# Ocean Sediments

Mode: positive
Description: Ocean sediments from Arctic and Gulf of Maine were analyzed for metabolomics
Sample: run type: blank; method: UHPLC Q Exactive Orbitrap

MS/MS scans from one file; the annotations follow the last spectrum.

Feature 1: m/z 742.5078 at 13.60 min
strong (>30%): 95.0861 [C7H11+] 107.0859 [C8H11+] 123.0807 [C8H11O+] 125.0963 [C8H13O+] 149.0962 [C10H13O+] 167.1066 [C10H15O2+] 657.4366 [C39H61O8+] 675.4470 [C39H63O9+]
medium (5-30%): 81.0705 [C6H9+] 93.0704 [C7H9+] 105.0704 [C8H9+] 109.0649 [C7H9O+] 109.1016 [C8H13+] 111.0808 [C7H11O+] 119.0857 [C9H11+] 121.1015 [C9H13+] 133.1014 [C10H13+] 135.0806 [C9H11O+] 135.1169 [C10H15+] 137.0962 [C9H13O+] 151.1118 [C10H15O+] 153.0913 [C9H13O2+] 159.1168 [C12H15+] 161.1329 [C12H17+] 163.1122 [C11H15O+] 177.1276 [C12H17O+] 207.1381 [C13H19O2+] 247.1701 [C16H23O2+] 263.1638 [C16H23O3+] 265.1804 [C16H25O3+] 321.2047 349.2371 449.2884 461.3239 601.5188 [C39H69O4+] 639.4224
Feature 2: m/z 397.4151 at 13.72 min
strong (>30%): 186.2216 [C12H28N+] 397.4171 [C25H53N2O+ (precursor)]
medium (5-30%): 71.0862 [C5H11+] 81.0705 [C6H9+] 85.1017 [C6H13+] 95.0861 [C7H11+] 97.0651 [C6H9O+] 109.0652 [C7H9O+] 109.1017 [C8H13+] 123.0420 135.1174 [C10H15+] 147.1172 [C11H15+] 161.1333 [C12H17+] 209.0793 237.1092
weak (<5%): 79.0549 [C6H7+] 83.0863 [C6H11+] 93.0706 [C7H9+] 97.1017 [C7H13+] 105.0707 [C8H9+] 107.0859 [C8H11+] 111.1173 [C8H15+] 119.0862 [C9H11+] 121.1015 [C9H13+] 123.0814 [C8H11O+] 123.1173 [C9H15+] 133.1020 [C10H13+] 149.1327 [C11H17+] 175.1491 [C13H19+] 184.0759 189.1650 [C14H21+] 203.1799 [C15H23+] 243.2119 267.1206 332.1804 336.2290
Feature 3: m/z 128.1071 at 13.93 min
strong (>30%): 128.1072 [C7H14NO+ (precursor)]
medium (5-30%): 86.0605 [C4H8NO+] 100.0762 [C5H10NO+]
weak (<5%): 82.0658 [C5H8N+] 85.0515 86.0485 86.0549 86.0970 [C5H12N+]

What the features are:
1 (742.5078): [M+NH4]+ of C40H68O11: Nigericin, COC1CC(CC2CCC(C)C(C(C)C(=O)O)O2)OC2(OC(C)(C3CCC(C)(C4OC(C5OC(O)(CO)C(C)CC5C)CC4C)O3)CC2C)C1C, or an isomer much like it.
Ranked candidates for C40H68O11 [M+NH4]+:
Nigericin, COC1CC(CC2CCC(C)C(C(C)C(=O)O)O2)OC2(OC(C)(C3CCC(C)(C4OC(C5OC(O)(CO)C(C)CC5C)CC4C)O3)CC2C)C1C, p=0.26
Abierixin, COC1CC(CC(O)CCC(C)C=C(C)C(=O)O)OC2(OC(C)(C3CCC(C)(C4OC(C5OC(O)(CO)C(C)CC5C)CC4C)O3)CC2C)C1C, p=0.12
CC1CC(C)C(O)(CO)OC1C1CC(C)C(C2(C)CCC(C3(C)CC(C)C4(OC(CC5CCC(C)C(C(C)C(=O)O)O5)CC(CO)C4C)O3)O2)O1, p=0.04
none of these, p=0.58
2 (397.4151): Likely formula C25H52N2O ([M+H]+, ion C25H53N2O+).
Ranked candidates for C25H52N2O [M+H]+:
1,3-didodecylurea, CCCCCCCCCCCCNC(=O)NCCCCCCCCCCCC, p=0.20
none of these, p=0.80
3 (128.1071): Composition C7H14NO+; not identified further.
